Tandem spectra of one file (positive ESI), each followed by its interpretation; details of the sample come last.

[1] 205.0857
{"peakList": {"205.086": [100, "C12H13O3+ (precursor)"], "187.075": [63, "C12H11O2+ loss of H2O"], "149.023": [39, "C8H5O3+ loss of C4H8"], "131.086": [16, "C10H11+ loss of C2H2O3"], "169.064": [16, "C12H9O+ loss of 2 H2O"], "159.080": [13, "C11H11O+ loss of CH2O2"], "141.070": [12, "C11H9+ loss of CH2O2 + H2O"], "144.057": [11, "C10H8O+•"], "91.055": [9, "C7H7+"], "115.054": [7, "C9H7+ loss of C3H6O3"], "97.029": [6, "C5H5O2+"], "121.029": [6, "C7H5O2+ loss of C5H8O"], "131.049": [4, "C9H7O+ loss of C3H6O2"], "57.071": [4, "C4H9+"]}}
-> Ion C12H13O3+, likely [M+H]+ of C12H12O3; structure open. (p = 0.84). CE 27.5.
Possible structures for C12H12O3 [M+H]+ (probability): 3-butylidene-7-hydroxyphthalide, CCCC=C1OC(=O)c2c(O)cccc21: 7%; 3-butylidene-4-hydroxy-2-benzofuran-1-one, CCCC=C1OC(=O)c2cccc(O)c21: 5%; not listed: 88%

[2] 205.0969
{"peakList": {"188.070": [100, "C11H10NO2+ loss of NH3"], "146.060": [79, "C9H8NO+ loss of C2H5NO"], "118.065": [33, "C8H8N+ (piece *c1c[nH]c2ccccc12)"], "144.081": [18, "C10H10N+ loss of CH3NO2"], "132.081": [9, "C9H10N+ (piece *Cc1c[nH]c2ccccc12)"], "159.092": [9, "C10H11N2+ tryptophan immonium"], "170.060": [7, "C11H8NO+ loss of H2O + NH3"], "143.073": 4, "142.065": [3, "C10H8N+ loss of CH5NO2"], "117.070": [2, "C9H9+ loss of C2H4N2O2"], "130.065": [2, "C9H8N+ indolylmethyl (quinolinium)"], "115.054": [2, "C9H7+ loss of C2H6N2O2"], "189.074": 1, "74.024": [1, "C2H4NO2+"]}}
-> Tryptophan, C11H12N2O2, [M+H]+, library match (level 2). SMILES NC(Cc1c[nH]c2ccccc12)C(=O)O A positional isomer or stereoisomer could give the same spectrum. Class: Organoheterocyclic compounds / Indoles and derivatives. CE 27.5.

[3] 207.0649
{"peakList": {"207.065": [100, "C11H11O4+ (precursor)"], "151.075": [26, "C9H11O2+ loss of C2O2"], "191.034": [11, "C10H7O4+ loss of CH4"], "179.070": [9, "C10H11O3+ loss of CO"], "163.039": [8, "C9H7O3+ loss of C2H4O"], "192.041": [8, "C10H8O4+•"], "148.052": [5, "C9H8O2+•"], "136.052": [4, "C8H8O2+•"], "91.055": [4, "C7H7+"], "95.086": 4, "123.080": [3, "C8H11O+ loss of C3O3"], "105.070": 3, "147.117": 3, "119.086": 3}}
-> Formula C11H10O4, ion [M+H]+. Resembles Scoparone (COc1cc2ccc(=O)oc2cc1OC) but not peak for peak; possibly an isomer. CE 27.5.

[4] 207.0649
{"peakList": {"207.065": [100, "C11H11O4+ (precursor)"], "189.054": [94, "C11H9O3+ loss of H2O"], "161.060": [48, "C10H9O2+ loss of CH2O2"], "105.070": [15, "C8H9+"], "133.065": [9, "C9H9O+ loss of C2H2O3"], "163.039": [8, "C9H7O3+ loss of C2H4O"], "135.044": [6, "C8H7O2+ loss of C3H4O2"], "79.055": [4, "C6H7+"], "115.054": [4, "C9H7+ loss of C2H4O4"], "147.044": 4, "103.055": 3, "91.055": 2, "190.058": 2, "55.019": 2}}
-> Ion C11H11O4+, likely [M+H]+ of C11H10O4; structure open. (p = 0.71). CE 27.5.

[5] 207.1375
{"peakList": {"95.086": [100, "C7H11+"], "123.080": [48, "C8H11O+ loss of C5H8O"], "149.096": [48, "C10H13O+ loss of C3H6O"], "207.138": [43, "C13H19O2+ (precursor)"], "189.127": [24, "C13H17O+ loss of H2O"], "119.086": [22, "C9H11+ loss of C4H8O2"], "67.055": [22, "C5H7+"], "107.086": [20, "C8H11+"], "161.132": [17, "C12H17+ loss of CH2O2"], "121.101": [15, "C9H13+ loss of C4H6O2"], "147.116": [15, "C11H15+ loss of C2H4O2"], "93.070": [12, "C7H9+"], "165.127": [12, "C11H17O+ loss of C2H2O"], "85.065": [11, "C5H9O+"]}}
-> The ion is C13H19O2+. (p = 1.00). CE 27.5.
Possible structures for C13H18O2 [M+H]+ (probability): 4-Oxo-b-ionone, CC(=O)C=CC1=C(C)C(=O)CCC1(C)C: 8%; 3,5,5-trimethyl-4-[(E)-3-oxobut-1-enyl]cyclohex-2-en-1-one, CC(=O)C=CC1C(C)=CC(=O)CC1(C)C: 5%; not listed: 87%

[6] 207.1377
{"peakList": {"207.138": [100, "C13H19O2+ (precursor)"], "119.086": [64, "C9H11+ loss of C4H8O2"], "147.117": [56, "C11H15+ loss of C2H4O2"], "105.070": [38, "C8H9+"], "161.132": [37, "C12H17+ loss of CH2O2"], "159.117": [37, "C12H15+ loss of CH4O2"], "189.127": [27, "C13H17O+ loss of H2O"], "107.086": [26, "C8H11+"], "123.081": [23, "C8H11O+ loss of C5H8O"], "133.101": [17, "C10H13+ loss of C3H6O2"], "91.055": [15, "C7H7+"], "121.065": [13, "C8H9O+ loss of C5H10O"], "147.081": [13, "C10H11O+ loss of C3H8O"], "55.055": [12, "C4H7+"]}}
-> The ion is C13H19O2+. (p = 1.00). CE 27.5.

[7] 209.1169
{"peakList": {"69.071": [100, "C5H9+"], "163.112": [83, "C11H15O+ loss of CH2O2"], "145.101": [56, "C11H13+ loss of CH2O2 + H2O"], "91.055": [56, "C7H7+"], "209.117": [49, "C12H17O3+ (precursor)"], "93.070": [47, "C7H9+"], "107.086": [41, "C8H11+"], "107.049": [40, "C7H7O+"], "95.050": [38, "C6H7O+"], "79.055": [33, "C6H7+"], "67.055": [32, "C5H7+"], "191.106": [32, "C12H15O2+ loss of H2O"], "149.060": [30, "C9H9O2+ loss of C3H8O"], "191.143": 30}}
-> The ion is C12H17O3+. (p = 1.00). CE 27.5.

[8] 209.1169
{"peakList": {"69.071": [100, "C5H9+"], "109.065": [96, "C7H9O+"], "145.101": [95, "C11H13+ loss of CH2O2 + H2O"], "209.117": [85, "C12H17O3+ (precursor)"], "107.049": [72, "C7H7O+"], "163.111": [71, "C11H15O+ loss of CH2O2"], "91.055": [63, "C7H7+"], "95.050": [55, "C6H7O+"], "93.070": [53, "C7H9+"], "107.086": [52, "C8H11+"], "79.055": [48, "C6H7+"], "81.070": [42, "C6H9+"], "105.070": [42, "C8H9+"], "191.143": 32}}
-> The ion is C12H17O3+. (p = 1.00). CE 27.5.

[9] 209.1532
{"peakList": {"107.086": [100, "C8H11+"], "209.153": [73, "C13H21O2+ (precursor)"], "121.101": [54, "C9H13+ loss of C4H8O2"], "149.132": [52, "C11H17+ loss of C2H4O2"], "93.070": [47, "C7H9+"], "191.143": [45, "C13H19O+ loss of H2O"], "133.101": [44, "C10H13+ loss of C3H8O2"], "81.070": [44, "C6H9+"], "151.111": [36, "C10H15O+ loss of C3H6O"], "83.050": [32, "C5H7O+"], "139.111": [31, "C9H15O+ loss of C4H6O"], "109.101": [31, "C8H13+"], "105.070": [30, "C8H9+"], "95.086": [30, "C7H11+"]}}
-> The ion is C13H21O2+. (p = 1.00). CE 27.5.

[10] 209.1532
{"peakList": {"107.086": [100, "C8H11+"], "209.153": [69, "C13H21O2+ (precursor)"], "191.143": [52, "C13H19O+ loss of H2O"], "121.101": [51, "C9H13+ loss of C4H8O2"], "149.132": [49, "C11H17+ loss of C2H4O2"], "93.070": [42, "C7H9+"], "81.070": [38, "C6H9+"], "133.101": [34, "C10H13+ loss of C3H8O2"], "95.086": [32, "C7H11+"], "83.050": [31, "C5H7O+"], "151.111": [30, "C10H15O+ loss of C3H6O"], "173.133": [29, "C13H17+ loss of 2 H2O"], "131.085": [27, "C10H11+ loss of C3H10O2"], "105.070": [26, "C8H9+"]}}
-> The ion is C13H21O2+. (p = 1.00). CE 27.5.

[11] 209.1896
{"peakList": {"83.050": [100, "C5H7O+"], "79.055": [33, "C6H7+"], "93.070": [31, "C7H9+"], "67.055": [28, "C5H7+"], "55.055": [26, "C4H7+"], "69.071": [20, "C5H9+"], "209.190": [18, "C14H25O+ (precursor)"], "121.101": [15, "C9H13+ loss of C5H12O"], "97.065": [15, "C6H9O+"], "81.070": [14, "C6H9+"], "107.086": [10, "C8H11+"], "91.055": [8, "C7H7+"], "95.086": [8, "C7H11+"], "83.086": [7, "C6H11+"]}}
-> The ion is C14H25O+. (p = 1.00). CE 27.5.

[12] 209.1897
{"peakList": {"209.190": [100, "C14H25O+ (precursor)"], "83.050": [62, "C5H7O+"], "67.055": [30, "C5H7+"], "69.071": [28, "C5H9+"], "93.070": [28, "C7H9+"], "121.101": [27, "C9H13+ loss of C5H12O"], "55.055": [26, "C4H7+"], "79.055": [26, "C6H7+"], "57.071": [22, "C4H9+"], "81.071": [22, "C6H9+"], "107.086": [20, "C8H11+"], "97.065": [19, "C6H9O+"], "95.086": [19, "C7H11+"], "109.101": [17, "C8H13+"]}}
-> The ion is C14H25O+. (p = 1.00). CE 27.5.

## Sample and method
Organism listed for the study: Coriandrum sativum
Instrument: Q Exactive
Project: Reference metabolome of Coriandrum sativum, several tissues, redundant spectra removed
